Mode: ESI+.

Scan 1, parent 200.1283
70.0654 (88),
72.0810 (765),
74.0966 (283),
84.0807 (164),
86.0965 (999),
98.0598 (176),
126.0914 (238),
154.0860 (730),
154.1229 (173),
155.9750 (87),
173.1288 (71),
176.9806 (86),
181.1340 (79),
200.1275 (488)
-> Composition C10H18NO3+; not identified further. Estimated probability 1.00. tR 0.9 min.
Fragment ions: 70.0654 C4H8N+; 72.0810 C4H10N+; 74.0966 C4H12N+; 84.0807 C5H10N+; 86.0965 C5H12N+; 98.0598 C5H8NO+; 126.0914 C7H12NO+ (loss of C3H6O2); 154.0860 C8H12NO2+ (loss of C2H6O); 154.1229 C9H16NO+ (loss of CH2O2); 200.1275 C10H18NO3+ (precursor)

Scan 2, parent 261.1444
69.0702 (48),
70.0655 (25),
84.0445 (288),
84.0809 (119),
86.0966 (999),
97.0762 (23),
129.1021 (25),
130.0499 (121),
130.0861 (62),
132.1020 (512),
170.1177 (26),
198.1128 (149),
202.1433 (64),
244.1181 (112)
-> [M+H]+ of gamma-Glutamylleucine (C11H20N2O5); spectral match. CC(C)CC(N=C(O)CCC(N)C(=O)O)C(=O)O Stereochemistry is not determined. (Carboxylic acids and derivatives). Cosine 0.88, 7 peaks. tR 0.9 min.
Fragment ions: 84.0445 C4H6NO+; 86.0966 C5H12N+; 130.0499 C5H8NO3+; 132.1020 C6H14NO2+; 170.1177 C9H16NO2+ (loss of C2H5NO3); 198.1128 C10H16NO3+ (loss of CH5NO2); 244.1181 C11H18NO5+ (loss of NH3)

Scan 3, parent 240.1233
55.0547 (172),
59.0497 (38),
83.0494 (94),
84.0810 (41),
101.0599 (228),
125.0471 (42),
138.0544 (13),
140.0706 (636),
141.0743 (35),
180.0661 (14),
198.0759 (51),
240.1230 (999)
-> Composition C12H18NO4+; not identified further. Estimated probability 0.99. tR 1.0 min.
Ranked candidates for C12H17NO4 [M+H]+: CCc1c(O)c(=O)ccn1CCCCC(=O)O (in silico): 0.17; not listed: 0.83
Fragment ions: 55.0547 C4H7+; 59.0497 C3H7O+; 83.0494 C5H7O+; 84.0810 C5H10N+; 101.0599 C5H9O2+; 140.0706 C7H10NO2+; 198.0759 C9H12NO4+ (loss of C3H6); 240.1230 C12H18NO4+ (precursor)

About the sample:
Sample origin: Mus musculus
Mass spectrometer: Q Exactive
This injection: sleep: sleep deprivation; strain: C57BL/6N; material: stool; method: C18 reverse phase, positive mode, Q Exactive; latitude and longitude as deposited: 42.06 N, 87.67 W; extract: methanol-water (1:1); time: necropsy; treatment: MV
Title: ONR Primary - Stool
